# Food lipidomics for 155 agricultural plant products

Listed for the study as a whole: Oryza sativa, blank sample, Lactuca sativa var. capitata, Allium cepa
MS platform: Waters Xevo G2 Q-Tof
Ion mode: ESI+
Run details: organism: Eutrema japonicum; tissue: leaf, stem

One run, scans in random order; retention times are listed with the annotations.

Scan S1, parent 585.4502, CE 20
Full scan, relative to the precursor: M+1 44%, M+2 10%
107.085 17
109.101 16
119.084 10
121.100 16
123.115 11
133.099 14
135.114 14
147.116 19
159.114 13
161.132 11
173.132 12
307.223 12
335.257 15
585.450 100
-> Ion formula probably C37H61O5+. Elutes at 3.5 min.
Peaks:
- m/z 107.085 C8H11+
- m/z 109.101 C8H13+
- m/z 123.115 C9H15+
- m/z 147.116 C11H15+
- m/z 161.132 C12H17+
- m/z 173.132 C13H17+
- m/z 307.223 C19H31O3+
- m/z 335.257 C21H35O3+
- m/z 585.450 C37H61O5+ (precursor)

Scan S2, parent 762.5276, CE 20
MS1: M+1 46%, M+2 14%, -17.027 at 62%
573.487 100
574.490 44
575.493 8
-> Ion formula C40H77NO10P+; adduct and structure open. Likely class: Glycerophospholipids. Elutes at 3.6 min.
Peaks:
- m/z 573.487 C37H65O4+

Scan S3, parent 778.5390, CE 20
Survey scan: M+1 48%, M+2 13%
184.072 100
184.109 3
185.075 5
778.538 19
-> Level 3: PC 36:6 | C44H76NO8P | [M+H]+. Elutes at 3.6 min.
Peaks:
- m/z 184.072 C5H15NO4P+
- m/z 778.538 C44H77NO8P+ (precursor)

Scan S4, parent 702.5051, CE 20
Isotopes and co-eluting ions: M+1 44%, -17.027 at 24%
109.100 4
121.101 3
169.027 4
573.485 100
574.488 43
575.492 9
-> Ion formula C38H73NO8P+; adduct and structure open. Likely class: Glycerophospholipids. Elutes at 3.8 min.
Peaks:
- m/z 109.100 C8H13+

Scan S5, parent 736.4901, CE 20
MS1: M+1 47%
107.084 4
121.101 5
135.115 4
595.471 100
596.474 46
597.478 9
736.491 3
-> phosphatidylethanolamine; PE 36:6; C41H70NO8P; [M+H]+. Elutes at 3.6 min.
Peaks:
- m/z 107.084 C8H11+
- m/z 135.115 C10H15+
- m/z 736.491 C41H71NO8P+ (precursor)

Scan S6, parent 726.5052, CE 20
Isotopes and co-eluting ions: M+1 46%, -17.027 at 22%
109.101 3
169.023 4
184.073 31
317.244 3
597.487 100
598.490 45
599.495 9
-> Ion formula C40H73NO8P+; adduct and structure open. Likely class: Glycerophospholipids. Elutes at 3.7 min.
Peaks:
- m/z 184.073 C5H15NO4P+

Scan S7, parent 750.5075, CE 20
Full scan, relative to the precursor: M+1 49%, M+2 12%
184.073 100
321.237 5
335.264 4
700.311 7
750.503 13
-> Level 3: PC 34:6 | C42H72NO8P | [M+H]+. Elutes at 3.4 min.
Peaks:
- m/z 184.073 C5H15NO4P+
- m/z 750.503 C42H73NO8P+ (precursor)

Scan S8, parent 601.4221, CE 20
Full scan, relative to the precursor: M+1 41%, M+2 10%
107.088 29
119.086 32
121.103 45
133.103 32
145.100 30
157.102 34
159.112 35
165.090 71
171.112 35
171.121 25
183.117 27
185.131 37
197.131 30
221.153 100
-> Ion formula C40H57O4+; adduct and structure open. Likely class: Prenol lipids. Elutes at 2.7 min.
Peaks:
- m/z 119.086 C9H11+
- m/z 145.100 C11H13+
- m/z 157.102 C12H13+
- m/z 165.090 C10H13O2+
- m/z 183.117 C14H15+
- m/z 185.131 C14H17+
- m/z 197.131 C15H17+
- m/z 221.153 C14H21O2+

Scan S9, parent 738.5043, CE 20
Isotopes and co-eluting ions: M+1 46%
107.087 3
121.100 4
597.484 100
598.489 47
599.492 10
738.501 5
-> Level 3: PE 36:5 | C41H72NO8P | [M+H]+. Elutes at 3.8 min.

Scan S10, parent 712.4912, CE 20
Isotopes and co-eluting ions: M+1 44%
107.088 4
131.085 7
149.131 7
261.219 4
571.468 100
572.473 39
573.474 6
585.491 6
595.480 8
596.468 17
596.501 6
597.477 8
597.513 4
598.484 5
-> PE 34:4, C39H70NO8P, [M+H]+; phosphatidylethanolamine by its class-specific fragments. Elutes at 3.7 min.
Peaks:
- m/z 131.085 C10H11+
- m/z 149.131 C11H17+
- m/z 261.219 C18H29O+
- m/z 571.468 C37H63O4+
- m/z 585.491 C38H65O4+

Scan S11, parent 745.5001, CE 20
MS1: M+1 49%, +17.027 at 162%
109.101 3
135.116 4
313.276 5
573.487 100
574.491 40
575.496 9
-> C40H74O10P+; most likely C40H73O10P as [M+H]+. No structure assigned. Likely class: Glycerophospholipids. Elutes at 3.6 min.
Peaks:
- m/z 313.276 C19H37O3+
- m/z 573.487 C37H65O4+
